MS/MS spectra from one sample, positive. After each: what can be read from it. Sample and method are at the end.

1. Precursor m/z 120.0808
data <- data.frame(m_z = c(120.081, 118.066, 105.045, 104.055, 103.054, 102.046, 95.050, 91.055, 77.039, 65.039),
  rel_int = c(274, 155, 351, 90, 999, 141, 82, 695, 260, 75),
  ion = c(NA, NA, NA, NA, "C8H7+ (loss of NH3)", "C8H6+•", NA, "C7H7+ (loss of CH3N)", "C6H5+ (loss of C2H5N)", "C5H5+ (loss of C3H5N)"))
-> Composition C8H10N+; not identified further. Elutes at 27 s.

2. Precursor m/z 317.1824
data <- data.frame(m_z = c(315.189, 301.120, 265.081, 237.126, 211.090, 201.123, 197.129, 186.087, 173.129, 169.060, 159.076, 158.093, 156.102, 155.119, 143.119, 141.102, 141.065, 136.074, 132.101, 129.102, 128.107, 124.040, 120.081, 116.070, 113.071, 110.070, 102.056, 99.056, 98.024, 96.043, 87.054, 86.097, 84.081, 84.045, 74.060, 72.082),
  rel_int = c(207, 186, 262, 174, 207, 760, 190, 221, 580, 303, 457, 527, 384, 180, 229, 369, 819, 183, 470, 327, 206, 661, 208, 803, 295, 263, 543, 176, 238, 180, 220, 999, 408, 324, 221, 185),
  ion = c(NA, NA, NA, NA, NA, "C9H17N2O3+", "C10H17N2O2+", "C7H12N3O3+", "C8H17N2O2+", "C7H9N2O3+", "C6H11N2O3+", "C6H12N3O2+", "C8H14NO2+", NA, "C7H15N2O+", "C7H13N2O+", NA, "C6H8N4+•", "C6H14NO2+", "C6H13N2O+", "C7H14NO+", "C6H6NO2+", NA, "C5H10NO2+", "C5H9N2O+", "C5H8N3+", "C4H8NO2+", "C4H7N2O+", "C4H4NO2+", NA, "C3H7N2O+", "C5H12N+", "C5H10N+", "C4H6NO+", "C3H8NO+", NA))
-> C13H25N4O5+; most likely C13H24N4O5 as [M+H]+. No structure assigned. Elutes at 44 s.

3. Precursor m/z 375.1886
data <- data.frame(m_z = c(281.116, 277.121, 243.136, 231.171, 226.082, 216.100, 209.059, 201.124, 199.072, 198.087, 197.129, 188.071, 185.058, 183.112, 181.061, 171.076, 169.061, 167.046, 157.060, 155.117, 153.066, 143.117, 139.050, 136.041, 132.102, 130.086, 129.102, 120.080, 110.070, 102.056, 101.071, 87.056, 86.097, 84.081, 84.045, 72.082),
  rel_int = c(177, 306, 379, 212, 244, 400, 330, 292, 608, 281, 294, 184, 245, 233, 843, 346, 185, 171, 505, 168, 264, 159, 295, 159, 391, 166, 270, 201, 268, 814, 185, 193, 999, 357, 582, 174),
  ion = c(NA, NA, "C14H17N3O+•", "C11H23N2O3+", "C9H12N3O4+", NA, NA, "C9H17N2O3+", "C8H11N2O4+", "C8H12N3O3+", "C10H17N2O2+", "C11H10NO2+", "C10H7N3O+•", "C9H15N2O2+", "C8H9N2O3+", "C7H11N2O3+", "C7H9N2O3+", "C7H7N2O3+", "C6H9N2O3+", "C8H15N2O+", "C7H9N2O2+", NA, "C6H7N2O2+", NA, "C6H14NO2+", "C6H12NO2+", "C6H13N2O+", NA, NA, "C4H8NO2+", "C4H9N2O+", "C3H7N2O+", "C5H12N+", "C5H10N+", "C4H6NO+", "C4H10N+"))
-> C15H27N4O7+; most likely C15H26N4O7 as [M+H]+. No structure assigned. Elutes at 49 s.
Possible structures for C15H26N4O7 [M+H]+ (probability): 0.08 Glu-Asn-Leu, CC(C)CC(NC(=O)C(CC(N)=O)NC(=O)C(N)CCC(=O)O)C(=O)O; 0.07 Asn-Glu-Ile, CCC(C)C(NC(=O)C(CCC(=O)O)NC(=O)C(N)CC(N)=O)C(=O)O; 0.85 not listed

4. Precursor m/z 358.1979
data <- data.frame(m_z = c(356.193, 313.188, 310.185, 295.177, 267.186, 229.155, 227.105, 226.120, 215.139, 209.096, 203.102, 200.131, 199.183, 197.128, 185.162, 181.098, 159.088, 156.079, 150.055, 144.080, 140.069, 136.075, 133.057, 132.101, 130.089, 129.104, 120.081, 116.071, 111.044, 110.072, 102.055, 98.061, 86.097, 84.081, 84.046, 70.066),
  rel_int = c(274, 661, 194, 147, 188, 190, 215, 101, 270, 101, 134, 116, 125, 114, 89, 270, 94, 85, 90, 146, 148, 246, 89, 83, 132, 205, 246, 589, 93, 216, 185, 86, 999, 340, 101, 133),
  ion = c(NA, NA, NA, NA, NA, "C11H21N2O3+", NA, NA, "C10H19N2O3+", "C15H13O+", "C8H15N2O4+", "C13H16N2+•", NA, "C10H17N2O2+", NA, "C9H13N2O2+", NA, NA, "C8H8NO2+", "C10H10N+", NA, "C8H10NO+", NA, NA, NA, NA, NA, "C5H10NO2+", "C6H7O2+", "C5H8N3+", "C4H8NO2+", "C5H8NO+", "C5H12N+", "C5H10N+", NA, "C4H8N+"))
-> C16H28N3O6+; most likely C16H27N3O6 as [M+H]+. No structure assigned. Elutes at 76 s.

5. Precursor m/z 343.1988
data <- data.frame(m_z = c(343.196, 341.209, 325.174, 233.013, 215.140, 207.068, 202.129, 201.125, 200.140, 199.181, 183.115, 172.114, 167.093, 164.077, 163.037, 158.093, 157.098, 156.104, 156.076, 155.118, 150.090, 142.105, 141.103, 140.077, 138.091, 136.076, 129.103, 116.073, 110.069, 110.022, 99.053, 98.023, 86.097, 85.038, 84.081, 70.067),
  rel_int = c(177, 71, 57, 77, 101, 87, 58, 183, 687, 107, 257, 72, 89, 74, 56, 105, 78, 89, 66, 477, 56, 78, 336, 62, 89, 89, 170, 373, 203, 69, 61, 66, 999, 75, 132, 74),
  ion = c("C15H27N4O5+ precursor", NA, NA, NA, "C10H19N2O3+", NA, NA, "C12H15N3+•", "C9H18N3O2+", "C11H23N2O+", NA, NA, "C7H11N4O+", NA, NA, "C6H12N3O2+", "C7H13N2O2+", NA, "C6H10N3O2+", "C8H15N2O+", NA, NA, "C7H13N2O+", NA, "C8H12NO+", "C8H10NO+", "C6H13N2O+", NA, NA, NA, NA, "C4H4NO2+", "C5H12N+", NA, "C5H10N+", NA))
-> C15H27N4O5+; most likely C15H26N4O5 as [M+H]+. No structure assigned. Class: Carboxylic acids and derivatives. Elutes at 115 s.
Possible structures for C15H26N4O5 [M+H]+ (probability): 0.14 Asn-Ile-Pro, CCC(C)C(NC(=O)C(N)CC(N)=O)C(=O)N1CCCC1C(=O)O; 0.04 Asn-Leu-Pro, CC(C)CC(NC(=O)C(N)CC(N)=O)C(=O)N1CCCC1C(=O)O; 0.82 not listed

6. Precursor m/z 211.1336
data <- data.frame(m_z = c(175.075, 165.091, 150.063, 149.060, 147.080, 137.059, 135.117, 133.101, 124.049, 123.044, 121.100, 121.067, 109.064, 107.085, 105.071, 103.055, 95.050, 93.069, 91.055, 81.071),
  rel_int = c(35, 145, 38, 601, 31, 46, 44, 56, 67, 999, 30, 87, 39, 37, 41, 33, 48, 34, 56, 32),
  ion = c(NA, "C10H13O2+ (loss of C2H6O)", NA, "C9H9O2+ (loss of C3H10O)", NA, "C8H9O2+ (loss of C4H10O)", "C10H15+ (loss of C2H4O3)", "C10H13+ (loss of C2H6O3)", NA, "C7H7O2+ (loss of C5H12O)", NA, NA, NA, NA, "C8H9+", NA, "C6H7O+", NA, "C7H7+", NA))
-> C12H19O3+; most likely C12H18O3 as [M+H]+. No structure assigned. Elutes at 172 s.

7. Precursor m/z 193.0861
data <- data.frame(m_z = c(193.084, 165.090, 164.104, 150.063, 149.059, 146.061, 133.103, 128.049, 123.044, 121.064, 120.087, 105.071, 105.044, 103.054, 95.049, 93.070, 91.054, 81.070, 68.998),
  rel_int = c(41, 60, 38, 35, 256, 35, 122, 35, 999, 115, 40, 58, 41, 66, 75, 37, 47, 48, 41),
  ion = c("C11H13O3+ precursor", NA, NA, NA, "C9H9O2+ (loss of C2H4O)", NA, NA, NA, "C7H7O2+ (loss of C4H6O)", NA, NA, "C8H9+ (loss of C3H4O3)", NA, "C8H7+ (loss of C3H6O3)", "C6H7O+ (loss of C5H6O2)", NA, "C7H7+", "C6H9+", "C3HO2+"))
-> Composition C11H13O3+; not identified further. Elutes at 174 s.

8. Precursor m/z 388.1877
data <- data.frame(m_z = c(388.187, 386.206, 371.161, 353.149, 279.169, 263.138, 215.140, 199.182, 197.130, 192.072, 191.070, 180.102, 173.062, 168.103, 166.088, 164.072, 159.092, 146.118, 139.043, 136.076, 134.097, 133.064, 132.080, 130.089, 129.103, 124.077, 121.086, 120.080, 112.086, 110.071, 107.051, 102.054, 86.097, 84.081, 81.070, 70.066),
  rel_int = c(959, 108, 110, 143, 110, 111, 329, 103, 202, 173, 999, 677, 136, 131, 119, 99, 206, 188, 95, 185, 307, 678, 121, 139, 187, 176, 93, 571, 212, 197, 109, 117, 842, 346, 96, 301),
  ion = c("C20H26N3O5+ precursor", NA, "C20H23N2O5+ (loss of NH3)", "C20H21N2O4+ (loss of H2O + NH3)", "C15H23N2O3+", "C14H19N2O3+", "C10H19N2O3+", NA, NA, NA, "C11H11O3+", "C10H14NO2+", NA, "C9H14NO2+", NA, NA, "C10H11N2+", "C7H16NO2+", NA, "C8H10NO+", "C9H12N+", "C7H7N3+•", NA, NA, "C6H13N2O+", NA, NA, NA, "C5H10N3+", "C5H8N3+", NA, "C4H8NO2+", "C5H12N+", "C5H10N+", "C6H9+", "C4H8N+"))
-> C20H26N3O5+ fits the precursor and fragments; [M+H]+ of C20H25N3O5. Structure not assigned. Elutes at 197 s.

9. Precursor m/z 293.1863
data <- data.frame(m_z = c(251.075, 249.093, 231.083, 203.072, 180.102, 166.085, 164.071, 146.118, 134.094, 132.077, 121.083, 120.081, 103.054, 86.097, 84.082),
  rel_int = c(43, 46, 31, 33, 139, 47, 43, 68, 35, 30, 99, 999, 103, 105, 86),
  ion = c(NA, NA, NA, NA, "C10H14NO2+", NA, "C9H10NO2+", "C7H16NO2+", NA, NA, NA, NA, "C8H7+", "C5H12N+", "C5H10N+"))
-> C16H25N2O3+; most likely C16H24N2O3 as [M+H]+. No structure assigned. Class: Carboxylic acids and derivatives. Elutes at 198 s.
Possible structures for C16H24N2O3 [M+H]+ (probability): 0.06 COC(=O)C(Cc1ccccc1)NC(=O)C(N)CC(C)C; 0.04 2-(7-aminoheptanoylamino)-3-phenylpropanoic acid, NCCCCCCC(=O)NC(Cc1ccccc1)C(=O)O; 0.04 COC(=O)C(CC(C)C)NC(=O)C(N)Cc1ccccc1; 0.86 not listed

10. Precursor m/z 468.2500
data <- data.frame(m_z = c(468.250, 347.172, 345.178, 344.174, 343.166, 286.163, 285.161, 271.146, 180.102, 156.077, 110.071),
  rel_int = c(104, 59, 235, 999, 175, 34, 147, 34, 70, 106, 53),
  ion = c("C26H34N3O5+ precursor", NA, NA, "C19H24N2O4+•", "C19H23N2O4+", NA, "C17H21N2O2+", NA, "C10H14NO2+", "C6H10N3O2+", "C5H8N3+"))
-> Composition C26H34N3O5+; not identified further. Possibly formed in the source. Elutes at 207 s.

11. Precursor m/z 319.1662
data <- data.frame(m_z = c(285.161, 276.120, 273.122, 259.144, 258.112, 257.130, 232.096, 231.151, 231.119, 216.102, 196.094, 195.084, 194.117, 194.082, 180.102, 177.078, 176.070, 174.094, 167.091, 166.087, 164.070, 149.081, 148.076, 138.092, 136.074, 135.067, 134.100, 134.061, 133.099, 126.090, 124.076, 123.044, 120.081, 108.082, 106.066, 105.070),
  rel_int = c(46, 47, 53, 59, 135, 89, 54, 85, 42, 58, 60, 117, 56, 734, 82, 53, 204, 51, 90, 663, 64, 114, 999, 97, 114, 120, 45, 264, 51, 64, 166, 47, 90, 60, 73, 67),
  ion = c(NA, NA, "C15H17N2O3+ (loss of C2H6O)", "C15H19N2O2+ (loss of C2H4O2)", "C15H16NO3+ (loss of C2H7NO)", "C15H17N2O2+ (loss of C2H6O2)", "C13H14NO3+ (loss of C4H9NO)", "C14H19N2O+ (loss of C3H4O3)", NA, "C13H14NO2+", NA, NA, "C11H16NO2+", "C10H12NO3+", "C10H14NO2+", NA, "C10H10NO2+", NA, NA, "C9H12NO2+", "C9H10NO2+", NA, "C9H10NO+", "C8H12NO+", NA, NA, NA, "C8H8NO+", NA, NA, "C7H10NO+", "C7H7O2+", NA, "C7H10N+", "C7H8N+", "C8H9+"))
-> C17H23N2O4+; most likely C17H22N2O4 as [M+H]+. No structure assigned. Elutes at 208 s.

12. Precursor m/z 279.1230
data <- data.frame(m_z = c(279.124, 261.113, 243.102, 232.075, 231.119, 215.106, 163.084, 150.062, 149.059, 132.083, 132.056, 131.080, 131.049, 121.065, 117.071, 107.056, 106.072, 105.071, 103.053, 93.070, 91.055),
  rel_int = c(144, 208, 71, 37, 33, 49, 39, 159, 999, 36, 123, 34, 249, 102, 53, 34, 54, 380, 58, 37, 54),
  ion = c("C15H19O5+ precursor", "C15H17O4+ (loss of H2O)", "C15H15O3+ (loss of 2 H2O)", NA, NA, "C14H15O2+ (loss of CH2O2 + H2O)", NA, NA, "C9H9O2+", NA, "C9H8O+•", NA, "C9H7O+", "C8H9O+", "C9H9+", NA, NA, "C8H9+", "C8H7+", NA, "C7H7+"))
-> C15H19O5+; most likely C15H18O5 as [M+H]+. No structure assigned. Elutes at 222 s.
Possible structures for C15H18O5 [M+H]+ (probability): 0.15 CC(CC(=O)CC(C)c1ccc(C(=O)O)cc1)C(=O)O (in silico); 0.85 not listed

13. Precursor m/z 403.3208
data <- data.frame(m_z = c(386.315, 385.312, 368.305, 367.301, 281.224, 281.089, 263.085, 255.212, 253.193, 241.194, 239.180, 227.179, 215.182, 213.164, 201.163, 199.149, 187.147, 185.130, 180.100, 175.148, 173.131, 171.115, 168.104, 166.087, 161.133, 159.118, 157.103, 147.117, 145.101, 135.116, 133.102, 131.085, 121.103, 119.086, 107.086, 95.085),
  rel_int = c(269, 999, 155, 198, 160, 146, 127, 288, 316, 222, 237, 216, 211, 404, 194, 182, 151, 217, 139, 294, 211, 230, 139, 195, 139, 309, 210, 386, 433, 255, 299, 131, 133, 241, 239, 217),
  ion = c(NA, "C26H41O2+ (loss of H2O)", "C26H40O+•", "C26H39O+ (loss of 2 H2O)", NA, NA, NA, "C19H27+", NA, "C18H25+", NA, "C17H23+", NA, "C16H21+", "C15H21+", "C15H19+", "C14H19+", NA, NA, "C13H19+", NA, NA, NA, NA, "C12H17+", "C12H15+", NA, "C11H15+", "C11H13+", "C10H15+", "C10H13+", "C10H11+", NA, "C9H11+", "C8H11+", "C7H11+"))
-> Composition C26H43O3+; not identified further. Class: Steroids and steroid derivatives. Elutes at 267 s.

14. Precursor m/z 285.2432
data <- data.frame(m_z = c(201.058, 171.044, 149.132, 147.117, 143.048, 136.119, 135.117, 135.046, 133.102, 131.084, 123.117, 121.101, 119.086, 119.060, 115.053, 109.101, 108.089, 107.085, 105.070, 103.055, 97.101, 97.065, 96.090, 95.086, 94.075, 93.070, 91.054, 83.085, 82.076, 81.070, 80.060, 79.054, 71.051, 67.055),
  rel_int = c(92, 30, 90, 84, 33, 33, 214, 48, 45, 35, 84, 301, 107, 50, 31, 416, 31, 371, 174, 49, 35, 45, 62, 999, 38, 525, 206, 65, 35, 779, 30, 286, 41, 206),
  ion = c(NA, NA, "C11H17+", "C11H15+", NA, NA, "C10H15+", NA, "C10H13+", NA, "C9H15+", "C9H13+", "C9H11+", NA, NA, "C8H13+", NA, "C8H11+", "C8H9+", "C8H7+", NA, "C6H9O+", NA, "C7H11+", NA, "C7H9+", "C7H7+", "C6H11+", NA, "C6H9+", NA, "C6H7+", NA, "C5H7+"))
-> Composition C17H33O3+; not identified further. Elutes at 300 s.

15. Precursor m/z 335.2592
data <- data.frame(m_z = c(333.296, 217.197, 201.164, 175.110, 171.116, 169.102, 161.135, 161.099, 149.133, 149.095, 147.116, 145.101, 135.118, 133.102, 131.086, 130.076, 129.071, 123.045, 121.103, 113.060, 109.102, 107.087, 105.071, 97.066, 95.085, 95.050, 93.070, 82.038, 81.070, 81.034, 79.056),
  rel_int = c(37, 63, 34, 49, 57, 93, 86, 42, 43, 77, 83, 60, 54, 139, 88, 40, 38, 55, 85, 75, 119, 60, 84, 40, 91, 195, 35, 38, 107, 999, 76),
  ion = c(NA, NA, NA, NA, "C13H15+", "C13H13+", NA, NA, "C11H17+", NA, NA, "C11H13+", "C10H15+", "C10H13+", "C10H11+", NA, NA, "C7H7O2+", NA, "C6H9O2+", "C8H13+", NA, NA, NA, "C7H11+", "C6H7O+", NA, NA, "C6H9+", "C5H5O+", NA))
-> Composition C21H35O3+; not identified further. Elutes at 323 s.

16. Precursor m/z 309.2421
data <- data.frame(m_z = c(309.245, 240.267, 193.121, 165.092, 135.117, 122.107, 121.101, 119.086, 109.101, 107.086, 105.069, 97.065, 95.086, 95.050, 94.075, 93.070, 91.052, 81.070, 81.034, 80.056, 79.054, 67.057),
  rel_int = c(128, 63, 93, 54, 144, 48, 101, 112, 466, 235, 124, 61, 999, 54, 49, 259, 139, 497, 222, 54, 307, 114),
  ion = c("C19H33O3+ precursor", NA, NA, NA, "C10H15+", NA, "C9H13+", "C9H11+", "C8H13+", "C8H11+", "C8H9+", "C6H9O+", "C7H11+", "C6H7O+", NA, "C7H9+", NA, "C6H9+", "C5H5O+", NA, "C6H7+", NA))
-> Level 3: related to the [M+H-H2O]+ ion of Avocadene 1-acetate, C=CCCCCCCCCCCCC(O)CC(O)COC(C)=O, with -H2 (-2.0157 Da). 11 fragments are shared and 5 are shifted. Ion formula C19H33O3+. Treat the relationship as a lead only. Elutes at 330 s.

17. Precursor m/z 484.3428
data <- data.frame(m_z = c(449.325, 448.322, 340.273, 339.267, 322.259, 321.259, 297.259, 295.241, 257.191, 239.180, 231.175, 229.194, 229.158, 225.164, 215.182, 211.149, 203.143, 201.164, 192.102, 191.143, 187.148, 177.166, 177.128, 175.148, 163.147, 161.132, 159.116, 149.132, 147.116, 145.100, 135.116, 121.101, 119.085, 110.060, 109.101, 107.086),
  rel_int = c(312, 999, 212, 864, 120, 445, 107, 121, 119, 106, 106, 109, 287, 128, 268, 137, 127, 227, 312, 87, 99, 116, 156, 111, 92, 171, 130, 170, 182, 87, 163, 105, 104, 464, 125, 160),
  ion = c(NA, "C30H42NO2+ (loss of 2 H2O)", NA, "C24H35O+", NA, "C24H33+", NA, NA, "C18H25O+", "C18H23+", "C16H23O+", "C17H25+", "C16H21O+", "C17H21+", NA, "C16H19+", "C14H19O+", "C15H21+", "C11H14NO2+", NA, "C14H19+", NA, "C12H17O+", "C13H19+", NA, "C12H17+", "C12H15+", "C11H17+", "C11H15+", NA, "C10H15+", "C9H13+", "C9H11+", "C6H8NO+", "C8H13+", "C8H11+"))
-> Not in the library, but it fragments like Phe-DCA (CC(CCC(=O)NC(Cc1ccccc1)C(=O)O)C1CCC2C3CCC4CC(O)CCC4(C)C3CC(O)C12C) offset by -56.0262 = -C3H4O. 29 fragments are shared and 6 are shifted. So [M+H]+ of C30H45NO4. Treat the relationship as a lead only. Elutes at 338 s.

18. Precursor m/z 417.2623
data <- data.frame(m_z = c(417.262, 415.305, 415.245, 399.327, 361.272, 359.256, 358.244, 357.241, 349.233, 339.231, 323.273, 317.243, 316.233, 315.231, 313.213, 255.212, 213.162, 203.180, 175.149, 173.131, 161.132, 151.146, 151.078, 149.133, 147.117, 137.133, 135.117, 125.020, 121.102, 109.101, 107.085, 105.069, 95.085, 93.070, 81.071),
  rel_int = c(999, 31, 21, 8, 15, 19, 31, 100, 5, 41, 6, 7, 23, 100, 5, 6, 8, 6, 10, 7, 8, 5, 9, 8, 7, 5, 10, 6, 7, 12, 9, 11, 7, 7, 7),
  ion = c("C23H38NaO5+ precursor", NA, NA, NA, NA, NA, NA, "C21H34NaO3+ (loss of C2H4O2)", "C19H34NaO4+ (loss of C4H4O)", NA, NA, "C19H34NaO2+", NA, NA, "C19H30NaO2+", "C19H27+", NA, "C15H23+", "C13H19+", NA, "C12H17+", NA, NA, "C11H17+", "C11H15+", "C10H17+", "C10H15+", NA, "C9H13+", "C8H13+", "C8H11+", "C8H9+", "C7H11+", "C7H9+", "C6H9+"))
-> C23H38NaO5+; most likely C23H38O5 as [M+Na]+. No structure assigned. Elutes at 351 s.

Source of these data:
Organism or sample type: Homo sapiens
MS platform: maXis
Material: homogenized human fecal material
Method: positive polarity, maXis Q-TOF
Data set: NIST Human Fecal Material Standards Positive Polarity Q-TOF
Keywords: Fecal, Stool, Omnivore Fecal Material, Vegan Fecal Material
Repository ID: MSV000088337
